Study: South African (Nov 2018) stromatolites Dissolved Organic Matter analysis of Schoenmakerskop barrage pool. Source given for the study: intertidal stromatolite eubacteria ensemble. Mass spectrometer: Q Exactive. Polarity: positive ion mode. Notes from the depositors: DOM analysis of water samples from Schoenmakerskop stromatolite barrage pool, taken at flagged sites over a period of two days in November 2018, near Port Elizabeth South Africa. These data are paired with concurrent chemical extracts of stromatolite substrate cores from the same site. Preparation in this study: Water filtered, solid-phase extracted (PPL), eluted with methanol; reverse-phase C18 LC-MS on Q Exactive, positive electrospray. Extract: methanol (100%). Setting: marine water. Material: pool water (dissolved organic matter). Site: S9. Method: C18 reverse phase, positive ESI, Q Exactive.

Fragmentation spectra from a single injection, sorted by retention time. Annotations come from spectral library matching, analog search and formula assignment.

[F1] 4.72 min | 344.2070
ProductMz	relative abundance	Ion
85.0285	45	C4H5O2+
95.0855	45	C7H11+
107.0855	4	C8H11+
109.0648	4	C7H9O+
109.1012	7	C8H13+
119.0855	12	C9H11+
135.0804	5	C9H11O+
137.0961	18	C9H13O+
144.1020	5	C7H14NO2+
147.0805	11	C10H11O+
155.1067	4	C9H15O2+
163.0753	5	C10H11O2+
165.0910	18	C10H13O2+
203.1064	6
217.1221	4	C14H17O2+
221.1173	4
239.1277	37	C13H19O4+
245.1169	5	C15H17O3+ (C2H13NO3 lost)
249.1120	4	C14H17O4+ (C3H13NO2 lost)
263.1279	9	C15H19O4+ (C2H11NO2 lost)
267.1226	9	C14H19O5+ (C3H11NO lost)
281.1386	8	C15H21O5+ (C2H9NO lost)
285.1332	17	C14H21O6+ (C3H9N lost)
291.1231	9
309.0969	4
309.1335	18
327.1439	9
344.2072	100	precursor
Assignment: Level 3: CAR 10:2;O2 | C17H29NO6 | [M+H]+.

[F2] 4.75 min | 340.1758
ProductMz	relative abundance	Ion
80.0497	8	C5H6N+
88.0394	50	C3H6NO2+
95.0856	27	C7H11+
102.0550	10	C4H8NO2+
119.0856	7	C9H11+
126.0549	8	C6H8NO2+
128.0706	7	C6H10NO2+
152.0706	6	C8H10NO2+
157.1012	7	C12H13+
161.0961	11	C11H13O+
173.0964	7	C12H13O+
175.1118	11	C12H15O+
191.1068	9	C12H15O2+
202.1223	16	C13H16NO+
203.1066	12	C13H15O2+
220.1331	7	C13H18NO2+
226.1440	14	C12H20NO3+
230.1172	9	C14H16NO2+
234.1486	7	C14H20NO2+
248.1281	14	C14H18NO3+ (C3H8O3 lost)
262.1438	13	C15H20NO3+ (C2H6O3 lost)
280.1542	49	C15H22NO4+ (C2H4O2 lost)
305.1379	12	C17H21O5+ (H2O + NH3 lost)
308.1494	8	C16H22NO5+ (CH4O lost)
322.1287	9
322.1657	11	C17H24NO5+ (H2O lost)
323.1495	12	C17H23O6+ (NH3 lost)
340.1759	100	precursor
Assignment: The ion is C17H26NO6+. Class: Carboxylic acids and derivatives.

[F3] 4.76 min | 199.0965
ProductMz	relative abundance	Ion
79.0544	7	C6H7+
83.0856	36	C6H11+
93.0699	7	C7H9+
97.0648	100	C6H9O+
107.0855	16	C8H11+ (C2H4O4 lost)
109.0648	40	C7H9O+ (C3H6O3 lost)
111.0803	14	C7H11O+ (C3H4O3 lost)
125.0960	12	C8H13O+ (C2H2O3 lost)
135.0803	12	C9H11O+ (CH2O2 + H2O lost)
139.0752	6	C8H11O2+ (C2H4O2 lost)
141.0545	34	C7H9O3+ (C3H6O lost)
153.0909	10	C9H13O2+ (CH2O2 lost)
163.0753	26	C10H11O2+ (2 H2O lost)
181.0857	9	C10H13O3+ (H2O lost)
Assignment: The ion is C10H15O4+.

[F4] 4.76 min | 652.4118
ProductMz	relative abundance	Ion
87.0441	15	C4H7O2+
89.0597	100	C4H9O2+
131.0703	5	C6H11O3+
133.0858	69	C6H13O3+
177.1120	19	C8H17O4+
635.3842	5
Assignment: Level 3: C28H58O15 | [M+NH4]+ | HO-PEG14-OH or isomer | OCCOCCOCCOCCOCCOCCOCCOCCOCCOCCOCCOCCOCCOCCO

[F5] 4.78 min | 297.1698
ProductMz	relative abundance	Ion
85.0285	17	C4H5O2+
107.0856	16	C8H11+
117.0546	100	C5H9O3+
119.0855	12	C9H11+
135.0804	26	C9H11O+
145.1010	14	C11H13+
149.0962	13	C10H13O+
153.0910	12	C9H13O2+
163.0753	30	C10H11O2+
163.1117	62	C11H15O+
173.0961	13
181.1223	17	C11H17O2+
187.1116	14	C13H15O+
191.0701	35
191.1063	18	C12H15O2+
195.1013	34	C11H15O3+
201.0909	16	C13H13O2+ (C3H12O3 lost)
205.1223	16	C13H17O2+ (C3H8O3 lost)
215.1067	14	C14H15O2+ (C2H10O3 lost)
219.1015	23	C13H15O3+ (C3H10O2 lost)
223.0963	84	C12H15O4+ (C4H10O lost)
233.1169	27	C14H17O3+ (C2H8O2 lost)
251.1266	14
261.1125	21
261.1488	27	C16H21O3+ (2 H2O lost)
279.1238	30
279.1598	46	C16H23O4+ (H2O lost)
297.1703	80	precursor
Assignment: The ion is C16H25O5+.

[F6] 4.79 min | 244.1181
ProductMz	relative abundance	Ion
124.0756	12	C7H10NO+
152.0705	5	C8H10NO2+ (C3H8O3 lost)
156.1019	8	C8H14NO2+ (C3H4O3 lost)
184.0967	54	C9H14NO3+ (C2H4O2 lost)
212.0916	100	C10H14NO4+ (CH4O lost)
Assignment: Ion C11H18NO5+, likely [M+H]+ of C11H17NO5; structure open. Class: Carboxylic acids and derivatives.

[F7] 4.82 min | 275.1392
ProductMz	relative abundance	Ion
101.0585	4
198.1207	10
212.1071	11	C14H14NO+ (CH5NO2 lost)
228.0890	24	C13H12N2O2+•
229.0978	31	C13H13N2O2+ (C2H6O lost)
229.1355	7
242.1049	37	C14H14N2O2+•
257.0920	5
257.1286	100	C15H17N2O2+ (H2O lost)
275.1389	66	precursor
Assignment: Ion C15H19N2O3+, likely [M+H]+ of C15H18N2O3; structure open.

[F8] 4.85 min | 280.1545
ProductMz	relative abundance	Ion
80.0496	44	C5H6N+
93.0699	6	C7H9+
94.0651	13	C6H8N+
95.0855	69	C7H11+
114.0549	9	C5H8NO2+
119.0855	20	C9H11+
126.0549	25	C6H8NO2+
131.0855	7	C10H11+
145.1011	17	C11H13+
146.0962	11	C10H12N+
152.0705	13	C8H10NO2+
155.1065	9	C9H15O2+
157.1011	6	C12H13+
163.0752	12	C10H11O2+
173.0960	12	C12H13O+
174.0910	7	C11H12NO+
174.1274	12	C12H16N+
191.1065	37	C12H15O2+ (C3H7NO2 lost)
192.1014	10	C11H14NO2+ (C4H8O2 lost)
202.1224	37	C13H16NO+ (C2H6O3 lost)
203.1064	6	C13H15O2+ (C2H7NO2 lost)
205.1224	11	C13H17O2+ (C2H5NO2 lost)
220.1331	17	C13H18NO2+ (C2H4O2 lost)
230.1176	10	C14H16NO2+ (CH6O2 lost)
234.1486	14	C14H20NO2+ (CH2O2 lost)
248.1281	23	C14H18NO3+ (CH4O lost)
262.1444	9	C15H20NO3+ (H2O lost)
280.1544	100	precursor
Assignment: The ion is C15H22NO4+.

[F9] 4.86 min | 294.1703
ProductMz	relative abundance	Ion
99.0440	100	C5H7O2+
105.0698	5	C8H9+
106.0731	4
123.0997	4
130.0499	5	C5H8NO3+
188.1070	4	C12H14NO+
189.1104	9
223.2254	5
235.0966	6	C13H15O4+ (C3H9N lost)
248.1257	4
258.0946	6
294.1709	42	precursor
Assignment: The ion is C16H24NO4+.

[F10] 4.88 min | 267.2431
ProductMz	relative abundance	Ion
95.0491	5	C6H7O+
107.0854	5	C8H11+
109.0648	4	C7H9O+
114.0913	96	C6H12NO+
119.0856	4	C9H11+
131.1178	100	C6H15N2O+
133.1011	5	C10H13+
143.1176	5	C7H15N2O+
147.0804	4
161.0961	6
164.0705	7
175.1113	4
189.0908	5
197.1648	6	C11H21N2O+ (C5H10 lost)
199.1803	42	C11H23N2O+ (C5H8 lost)
203.1065	7
207.0997	5
209.1169	4
221.1163	9
249.0657	5
249.1119	9
249.1489	7
267.2428	88	precursor
Assignment: Ion C16H31N2O+, likely [M+H]+ of C16H30N2O; structure open.

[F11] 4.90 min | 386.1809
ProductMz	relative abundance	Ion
117.0546	15	C5H9O3+
203.1064	12	C13H15O2+
217.1220	15	C14H17O2+
231.1013	13
231.1373	12	C15H19O2+
241.1227	14	C16H17O2+
245.1172	21	C15H17O3+
259.1329	22	C16H19O3+
263.1274	13	C15H19O4+
273.1121	16	C16H17O4+
277.1434	19	C16H21O4+
287.1278	36	C17H19O4+ (CH9NO4 lost)
291.1229	20	C16H19O5+ (C2H9NO3 lost)
305.1021	19	C16H17O6+ (C2H11NO2 lost)
305.1382	54	C17H21O5+ (CH7NO3 lost)
309.1329	13	C16H21O6+ (C2H7NO2 lost)
315.1226	24	C18H19O5+ (H9NO3 lost)
319.1175	12	C17H19O6+ (CH9NO2 lost)
323.1122	17	C16H19O7+ (C2H9NO lost)
323.1489	35	C17H23O6+ (CH5NO2 lost)
333.1331	54	C18H21O6+ (2 H2O + NH3 lost)
333.1697	18
337.1282	14	C17H21O7+ (CH7NO lost)
351.1061	21
351.1438	100	C18H23O7+ (H2O + NH3 lost)
351.1803	15
369.1163	14
369.1534	52	C18H25O8+ (NH3 lost)
Assignment: The ion is C18H28NO8+.

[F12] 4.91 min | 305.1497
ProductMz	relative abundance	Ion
124.0757	6	C7H10NO+
136.0756	64	C8H10NO+
152.0706	26	C8H10NO2+
164.0706	100	C9H10NO2+
170.0811	5	C8H12NO3+
182.0811	22	C9H12NO3+
287.1015	5
287.1374	7
305.1468	9	precursor
Assignment: The ion is C16H21N2O4+. Class: Pyridines and derivatives.

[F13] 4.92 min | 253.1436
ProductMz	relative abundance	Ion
83.0492	42	C5H7O+
107.0855	33	C8H11+
109.0648	27	C7H9O+
109.1012	28	C8H13+
119.0855	33	C9H11+
121.1011	30	C9H13+
123.0805	25	C8H11O+
133.1010	40	C10H13+
137.0962	27	C9H13O+
147.0805	28	C10H11O+
149.0962	32	C10H13O+
151.0753	26	C9H11O2+
161.0960	35	C11H13O+ (C3H8O3 lost)
165.0907	27	C10H13O2+ (C4H8O2 lost)
175.0752	27	C11H11O2+ (C3H10O2 lost)
175.1116	82	C12H15O+ (C2H6O3 lost)
177.0909	23	C11H13O2+ (C3H8O2 lost)
179.1062	25	C11H15O2+ (C3H6O2 lost)
189.0908	23	C12H13O2+ (C2H8O2 lost)
189.1266	34	C13H17O+ (CH2O2 + H2O lost)
193.0856	30	C11H13O3+ (C3H8O lost)
193.1220	54	C12H17O2+ (C2H4O2 lost)
195.1014	43	C11H15O3+ (C3H6O lost)
207.1001	31
207.9755	29
217.1218	44	C14H17O2+ (2 H2O lost)
235.1334	66	C14H19O3+ (H2O lost)
253.1433	100	precursor
Assignment: The ion is C14H21O4+.

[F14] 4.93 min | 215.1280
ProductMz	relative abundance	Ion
83.0856	5	C6H11+
95.0854	11	C7H11+
97.0647	17	C6H9O+
111.0803	16	C7H11O+
113.0959	33	C7H13O+
137.0959	5	C9H13O+ (C2H6O3 lost)
139.0751	14	C8H11O2+ (C3H8O2 lost)
155.1064	100	C9H15O2+ (C2H4O2 lost)
157.0857	9	C8H13O3+ (C3H6O lost)
161.0958	7	C11H13O+ (3 H2O lost)
Assignment: The ion is C11H19O4+. Class: Keto acids and derivatives.

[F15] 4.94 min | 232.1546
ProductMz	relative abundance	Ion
95.0854	4	C7H11+
97.0646	6	C6H9O+
111.0803	6	C7H11O+
113.0959	10	C7H13O+
139.0751	8	C8H11O2+ (C3H11NO2 lost)
155.1064	100	C9H15O2+ (C2H7NO2 lost)
157.0856	16	C8H13O3+ (C3H9NO lost)
215.1276	7	C11H19O4+ (NH3 lost)
Assignment: The ion is C11H22NO4+.

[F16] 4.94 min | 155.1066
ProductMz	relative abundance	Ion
95.0855	19	C7H11+ (C2H4O2 lost)
97.0648	45	C6H9O+ (C3H6O lost)
113.0960	100	C7H13O+ (C2H2O lost)
155.1066	13	precursor
Assignment: The ion is C9H15O2+. May be an in-source fragment. Possibly an in-source product of F14.

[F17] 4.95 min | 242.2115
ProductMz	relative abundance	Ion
86.0601	4
88.0757	46
97.0648	3	C6H9O+
100.0756	12
106.0862	9
109.0648	6	C7H9O+
121.1011	6	C9H13+
123.0803	38	C8H11O+
125.0596	4	C7H9O2+
135.1168	5
137.1324	5	C10H17+
138.1277	5
151.0753	7
154.1224	11	C9H16NO+ (C5H12O lost)
156.1383	21	C9H18NO+ (C5H10O lost)
169.1333	3
172.1331	4	C9H18NO2+ (C5H10 lost)
174.1488	32	C9H20NO2+ (C5H8 lost)
179.1071	4
179.1429	20	C12H19O+ (C2H9NO lost)
182.0799	5
197.1286	35
207.1016	9
210.0760	12
224.1334	4
224.2009	12	C14H26NO+ (H2O lost)
225.1113	8
242.2114	100	precursor
Assignment: The ion is C14H28NO2+.

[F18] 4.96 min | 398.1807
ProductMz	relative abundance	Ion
215.1069	12	C14H15O2+
229.1225	15	C15H17O2+
243.1384	14	C16H19O2+
253.1226	10	C17H17O2+
255.1387	11	C17H19O2+
257.1170	14	C16H17O3+
271.1329	25	C17H19O3+
273.1487	13	C17H21O3+
275.1277	15	C16H19O4+
285.1120	12	C17H17O4+
289.1432	21	C17H21O4+
299.1276	31	C18H19O4+ (CH9NO4 lost)
299.1637	12
303.1229	19	C17H19O5+ (C2H9NO3 lost)
317.1383	59	C18H21O5+ (CH7NO3 lost)
317.1748	13
321.1333	14	C17H21O6+ (C2H7NO2 lost)
327.1227	18	C19H19O5+ (H9NO3 lost)
327.1599	11
335.1488	43	C18H23O6+ (CH5NO2 lost)
345.1332	51	C19H21O6+ (2 H2O + NH3 lost)
345.1705	24
349.1288	10	C18H21O7+ (CH7NO lost)
363.1060	15
363.1437	100	C19H23O7+ (H2O + NH3 lost)
363.1817	25
380.1753	13
381.1544	65	C19H25O8+ (NH3 lost)
Assignment: Ion C19H28NO8+, likely [M+NH4]+ of C19H24O8; structure open.

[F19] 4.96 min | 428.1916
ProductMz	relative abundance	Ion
215.1076	20	C14H15O2+
229.1216	15	C15H17O2+
241.1225	18
259.1331	16	C16H19O3+
269.1172	16	C17H17O3+
273.1122	17
283.1327	20	C18H19O3+
285.1483	15	C18H21O3+
287.1279	23	C17H19O4+
301.1431	29	C18H21O4+
305.1381	15	C17H21O5+
311.1272	20	C19H19O4+
315.1229	23	C18H19O5+
319.1539	18	C18H23O5+
329.1387	49	C19H21O5+ (CH9NO4 lost)
333.1332	29	C18H21O6+ (C2H9NO3 lost)
347.1119	25	C18H19O7+ (C2H11NO2 lost)
347.1490	62	C19H23O6+ (CH7NO3 lost)
351.1439	18	C18H23O7+ (C2H7NO2 lost)
357.1333	34	C20H21O6+ (H9NO3 lost)
365.1220	19	C18H21O8+ (C2H9NO lost)
365.1596	32	C19H25O7+ (CH5NO2 lost)
375.1439	78	C20H23O7+ (2 H2O + NH3 lost)
375.1819	17
393.1153	28
393.1544	100	C20H25O8+ (H2O + NH3 lost)
411.1685	52
428.1860	21
Assignment: Ion C20H30NO9+, likely [M+NH4]+ of C20H26O9; structure open.

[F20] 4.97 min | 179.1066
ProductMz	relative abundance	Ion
81.0700	2	C6H9+ (C5H6O2 lost)
91.0542	4	C7H7+ (C4H8O2 lost)
93.0698	8	C7H9+ (C4H6O2 lost)
95.0491	2	C6H7O+ (C5H8O lost)
105.0698	9	C8H9+ (C3H6O2 lost)
107.0854	20	C8H11+ (C3H4O2 lost)
109.0647	2	C7H9O+ (C4H6O lost)
109.1011	2	C8H13+ (C3H2O2 lost)
119.0854	4	C9H11+ (C2H4O2 lost)
121.0647	4	C8H9O+ (C3H6O lost)
123.0440	2	C7H7O2+ (C4H8 lost)
123.0803	2	C8H11O+ (C3H4O lost)
123.1166	2	C9H15+ (C2O2 lost)
133.1010	38	C10H13+ (CH2O2 lost)
135.1167	2	C10H15+ (CO2 lost)
137.0597	2	C8H9O2+ (C3H6 lost)
137.0960	3	C9H13O+ (C2H2O lost)
151.1117	3	C10H15O+ (CO lost)
161.0960	21	C11H13O+ (H2O lost)
179.1064	100	precursor
Assignment: The ion is C11H15O2+. May be an in-source fragment.

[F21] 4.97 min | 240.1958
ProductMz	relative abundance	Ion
86.0600	14	C4H8NO+
87.0440	27	C4H7O2+
98.0600	7	C5H8NO+
104.0704	100	C4H10NO2+
116.0705	10	C5H10NO2+
170.1174	10	C9H16NO2+ (C5H10 lost)
172.1329	49	C9H18NO2+ (C5H8 lost)
240.1956	63	precursor
Assignment: The ion is C14H26NO2+.

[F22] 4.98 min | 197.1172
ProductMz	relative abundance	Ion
93.0698	9	C7H9+
105.0698	5	C8H9+ (C3H8O3 lost)
107.0854	34	C8H11+ (C3H6O3 lost)
121.0646	4	C8H9O+ (C3H8O2 lost)
133.1010	31	C10H13+ (CH2O2 + H2O lost)
135.1166	55	C10H15+ (CH2O3 lost)
151.1116	5	C10H15O+ (CH2O2 lost)
161.0959	28	C11H13O+ (2 H2O lost)
179.1064	100	C11H15O2+ (H2O lost)
197.1169	98	precursor
Assignment: Putatively Loliolide (C11H16O3, [M+H]+): CC1(C)CC(O)CC2(C)OC(=O)C=C12. (Organoheterocyclic compounds / Benzofurans)
